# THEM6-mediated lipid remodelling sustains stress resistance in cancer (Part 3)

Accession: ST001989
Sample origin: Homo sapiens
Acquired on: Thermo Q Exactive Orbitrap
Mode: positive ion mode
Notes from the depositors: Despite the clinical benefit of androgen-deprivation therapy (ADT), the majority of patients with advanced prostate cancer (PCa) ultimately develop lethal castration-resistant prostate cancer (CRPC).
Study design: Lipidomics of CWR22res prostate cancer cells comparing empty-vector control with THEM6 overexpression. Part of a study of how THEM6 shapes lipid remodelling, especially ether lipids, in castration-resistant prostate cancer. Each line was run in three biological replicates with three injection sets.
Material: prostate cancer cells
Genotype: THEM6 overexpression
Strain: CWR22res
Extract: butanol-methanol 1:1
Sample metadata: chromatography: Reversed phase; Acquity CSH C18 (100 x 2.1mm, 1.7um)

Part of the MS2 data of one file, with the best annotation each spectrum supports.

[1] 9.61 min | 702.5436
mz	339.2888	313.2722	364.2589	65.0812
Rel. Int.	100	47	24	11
assignment	C21H39O3+	C19H37O3+	C18H39NO4P+	-
Assignment: Ion C39H77NO7P+, likely [M+H]+ of C39H76NO7P; structure open. Likely class: Glycerophospholipids. Confidence 0.96.

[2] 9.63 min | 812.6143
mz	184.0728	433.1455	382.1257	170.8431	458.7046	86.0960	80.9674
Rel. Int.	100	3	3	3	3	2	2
assignment	C5H15NO4P+	-	-	-	-	-	-
Assignment: Lipid: PC 38:3 (C46H86NO8P, [M+H]+).

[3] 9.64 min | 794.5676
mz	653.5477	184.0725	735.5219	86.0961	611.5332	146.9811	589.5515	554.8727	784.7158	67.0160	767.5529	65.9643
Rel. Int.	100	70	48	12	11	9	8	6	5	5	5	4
assignment	C43H73O4+	C5H15NO4P+	-	C5H12N+	-	-	C39H73O3+	-	-	-	C44H80O8P+ loss of HCN	-
Assignment: Composition C45H81NO8P+; not identified further. Likely class: Glycerophospholipids. Confidence 0.97.

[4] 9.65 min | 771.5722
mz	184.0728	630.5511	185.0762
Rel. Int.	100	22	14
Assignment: No annotation.

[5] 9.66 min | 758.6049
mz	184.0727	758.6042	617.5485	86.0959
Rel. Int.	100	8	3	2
assignment	C5H15NO4P+	C43H85NO7P+ precursor	-	-
Assignment: Ion C43H85NO7P+, likely [M+H]+ of C43H84NO7P; structure open. Likely class: Glycerophospholipids. Confidence 0.98.

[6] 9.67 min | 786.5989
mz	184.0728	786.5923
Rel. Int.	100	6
assignment	C5H15NO4P+	C44H85NO8P+ precursor
Assignment: Lipid: PC 36:2 (C44H84NO8P, [M+H]+).

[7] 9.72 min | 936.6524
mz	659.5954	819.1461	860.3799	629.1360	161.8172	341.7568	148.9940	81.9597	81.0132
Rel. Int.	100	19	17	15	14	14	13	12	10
assignment	C43H79O4+	-	-	-	-	-	-	-	-
Assignment: [M+NH4]+ of PI 40:2, C49H91O13P (rule-based lipid annotation).

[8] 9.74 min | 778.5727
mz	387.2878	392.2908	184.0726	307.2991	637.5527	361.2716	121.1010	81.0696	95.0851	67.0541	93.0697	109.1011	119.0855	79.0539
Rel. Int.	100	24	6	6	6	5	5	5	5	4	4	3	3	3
assignment	C25H39O3+	C20H43NO4P+	C5H15NO4P+	C21H39O+	C43H73O3+	C23H37O3+	C9H13+	C6H9+	C7H11+	C5H7+	-	-	-	-
Assignment: Composition C45H81NO7P+; not identified further. Likely class: Glycerophospholipids. Confidence 1.00.

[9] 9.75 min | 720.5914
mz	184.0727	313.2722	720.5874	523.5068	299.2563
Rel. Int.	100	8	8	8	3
assignment	C5H15NO4P+	C19H37O3+	C40H83NO7P+ precursor	C34H67O3+	-
Assignment: Lipid: PC O-32:0 (C40H82NO7P, [M+H]+). Sum composition; the individual chains are not resolved.

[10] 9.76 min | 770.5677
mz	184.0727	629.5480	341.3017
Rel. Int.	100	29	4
assignment	C5H15NO4P+	C41H73O4+	-
Assignment: Composition C43H81NO8P+; not identified further. Likely class: Glycerophospholipids. Confidence 1.00.

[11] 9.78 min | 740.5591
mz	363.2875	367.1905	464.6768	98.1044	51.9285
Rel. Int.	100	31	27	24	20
assignment	C23H39O3+	C23H27O4+	-	-	-
Assignment: Composition C42H79NO7P+; not identified further. Likely class: Glycerophospholipids. Confidence 0.97.

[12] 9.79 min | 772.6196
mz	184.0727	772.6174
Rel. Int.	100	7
assignment	C5H15NO4P+	C44H87NO7P+ precursor
Assignment: Ion C44H87NO7P+, likely [M+H]+ of C44H86NO7P; structure open. Likely class: Glycerophospholipids. Confidence 0.94.

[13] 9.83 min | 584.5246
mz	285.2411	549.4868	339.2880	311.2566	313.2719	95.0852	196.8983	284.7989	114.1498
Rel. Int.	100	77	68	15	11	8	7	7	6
assignment	C17H33O3+	C35H65O4+ loss of H2O + NH3	C21H39O3+	C19H35O3+	C19H37O3+	C7H11+	-	-	-
Assignment: Lipid: DG 14:0_18:1 (C35H66O5, [M+NH4]+).

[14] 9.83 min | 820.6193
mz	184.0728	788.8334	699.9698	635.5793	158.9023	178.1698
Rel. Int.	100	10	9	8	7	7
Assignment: Composition C46H88NNaO7P+; not identified further. Likely class: Glycerophospholipids. Another ion of the same compound would help confirm this. Confidence 0.97.

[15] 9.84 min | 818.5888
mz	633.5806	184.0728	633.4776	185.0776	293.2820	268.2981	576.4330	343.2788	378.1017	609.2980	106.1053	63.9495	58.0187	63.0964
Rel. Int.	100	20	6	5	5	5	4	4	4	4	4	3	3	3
assignment	C41H77O4+	-	-	-	C20H37O+	C18H38N+	-	-	-	-	-	-	-	-
Assignment: PS 38:1, C44H84NO10P, [M+H]+; phosphatidylserine by its class-specific fragments.

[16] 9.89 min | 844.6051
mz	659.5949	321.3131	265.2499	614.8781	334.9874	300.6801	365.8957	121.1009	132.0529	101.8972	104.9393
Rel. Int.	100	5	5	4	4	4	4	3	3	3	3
assignment	C43H79O4+	C22H41O+	-	-	-	-	-	-	-	-	-
Assignment: Fragments are those of a phosphatidylserine. Mass fits PS 40:2, C46H86NO10P, as [M+H]+.

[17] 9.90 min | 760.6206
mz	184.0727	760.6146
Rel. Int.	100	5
assignment	C5H15NO4P+	C43H87NO7P+ precursor
Assignment: Lipid PC O-35:1 (C43H86NO7P, [M+H]+); chains and positions are not fixed. Confidence 0.93.

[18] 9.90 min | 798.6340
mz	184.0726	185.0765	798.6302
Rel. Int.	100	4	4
assignment	C5H15NO4P+	-	C46H89NO7P+ precursor
Assignment: Lipid: PC O-38:3 (C46H88NO7P, [M+H]+).

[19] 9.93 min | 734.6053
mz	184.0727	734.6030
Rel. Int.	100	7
assignment	C5H15NO4P+	C41H85NO7P+ precursor
Assignment: Ion C41H85NO7P+, likely [M+H]+ of C41H84NO7P; structure open. Likely class: Glycerophospholipids. Confidence 0.98.

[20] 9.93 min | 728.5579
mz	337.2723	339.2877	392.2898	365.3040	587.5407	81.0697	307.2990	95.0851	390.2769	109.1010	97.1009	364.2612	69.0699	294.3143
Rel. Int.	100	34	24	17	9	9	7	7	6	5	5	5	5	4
assignment	C21H37O3+	C21H39O3+	C20H43NO4P+	C23H41O3+	C39H71O3+	C6H9+	C21H39O+	C7H11+	-	C8H13+	C7H13+	-	C5H9+	C20H40N+
Assignment: Ion C41H79NO7P+, likely [M+H]+ of C41H78NO7P; structure open. Likely class: Glycerophospholipids. Confidence 0.98.

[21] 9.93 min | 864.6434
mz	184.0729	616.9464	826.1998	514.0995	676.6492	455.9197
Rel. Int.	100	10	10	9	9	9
assignment	C5H15NO4P+	-	-	-	-	-
Assignment: [M+H]+ of PC 42:5, C50H90NO8P (rule-based lipid annotation).

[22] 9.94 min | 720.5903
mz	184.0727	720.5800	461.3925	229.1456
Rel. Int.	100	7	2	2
assignment	C5H15NO4P+	C40H83NO7P+ precursor	-	-
Assignment: [M+H]+ of PC O-32:0, C40H82NO7P (rule-based lipid annotation).

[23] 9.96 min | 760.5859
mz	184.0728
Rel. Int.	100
assignment	C5H15NO4P+
Assignment: Ion C42H83NO8P+, likely [M+H]+ of C42H82NO8P; structure open. Likely class: Glycerophospholipids. Confidence 0.94.

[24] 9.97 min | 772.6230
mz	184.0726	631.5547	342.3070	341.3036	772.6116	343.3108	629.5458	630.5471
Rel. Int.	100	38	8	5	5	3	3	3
assignment	C5H15NO4P+	-	-	C21H41O3+	C44H87NO7P+ precursor	-	-	-
Assignment: ether phosphatidylcholine; PC O-36:2; C44H86NO7P; [M+H]+. Only the total of carbons and double bonds is known.

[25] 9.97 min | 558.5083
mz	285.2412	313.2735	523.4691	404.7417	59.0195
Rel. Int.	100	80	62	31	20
assignment	C17H33O3+	C19H37O3+	C33H63O4+ loss of H2O + NH3	-	-
Assignment: Fragments are those of a diacylglycerol. Mass fits DG 14:0_16:0, C33H64O5, as [M+NH4]+.

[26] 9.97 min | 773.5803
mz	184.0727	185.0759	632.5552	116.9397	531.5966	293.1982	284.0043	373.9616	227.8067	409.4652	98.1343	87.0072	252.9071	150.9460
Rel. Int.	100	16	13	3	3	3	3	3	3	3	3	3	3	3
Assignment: Unassigned.

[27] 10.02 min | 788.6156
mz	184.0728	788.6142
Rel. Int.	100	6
assignment	C5H15NO4P+	C44H87NO8P+ precursor
Assignment: Ion C44H87NO8P+, likely [M+H]+ of C44H86NO8P; structure open. Likely class: Glycerophospholipids. Confidence 0.95.

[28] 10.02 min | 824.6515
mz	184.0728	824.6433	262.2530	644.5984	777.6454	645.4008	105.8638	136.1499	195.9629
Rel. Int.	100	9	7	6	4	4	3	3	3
assignment	C5H15NO4P+	C48H91NO7P+ precursor	C18H32N+	C42H78NO3+	-	-	-	-	-
Assignment: ether phosphatidylcholine; PC O-40:4; C48H90NO7P; [M+H]+.

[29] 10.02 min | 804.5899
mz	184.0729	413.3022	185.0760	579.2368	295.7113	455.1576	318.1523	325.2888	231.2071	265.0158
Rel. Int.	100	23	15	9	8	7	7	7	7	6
assignment	C5H15NO4P+	-	-	-	-	-	-	C24H37+	-	-
Assignment: Composition C47H83NO7P+; not identified further. Likely class: Glycerophospholipids. Confidence 0.98.

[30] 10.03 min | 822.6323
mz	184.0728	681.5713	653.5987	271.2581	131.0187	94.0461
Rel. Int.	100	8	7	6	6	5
assignment	C5H15NO4P+	-	C41H82O3P+	-	-	-
Assignment: Lipid: PC O-40:5 (C48H88NO7P, [M+H]+).

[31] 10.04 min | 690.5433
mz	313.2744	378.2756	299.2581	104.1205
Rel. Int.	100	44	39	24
assignment	C22H35N+•	C19H41NO4P+	C18H35O3+	-
Assignment: Ion C38H77NO7P+, likely [M+H]+ of C38H76NO7P; structure open. Likely class: Glycerophospholipids. Confidence 0.94.

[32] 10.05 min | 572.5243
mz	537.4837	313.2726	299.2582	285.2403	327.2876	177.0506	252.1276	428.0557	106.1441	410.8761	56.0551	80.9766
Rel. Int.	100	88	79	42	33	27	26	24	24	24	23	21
assignment	C34H65O4+ loss of H2O + NH3	C19H37O3+	C18H35O3+	C17H33O3+	C20H39O3+	-	-	-	-	-	-	-
Assignment: Level 3: DG 31:0 | C34H66O5 | [M+NH4]+.

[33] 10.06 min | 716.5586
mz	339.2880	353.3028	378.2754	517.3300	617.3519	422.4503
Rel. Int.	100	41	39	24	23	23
assignment	C21H39O3+	C22H41O3+	C19H41NO4P+	-	-	-
Assignment: Composition C40H79NO7P+; not identified further. Likely class: Glycerophospholipids. Confidence 1.00.
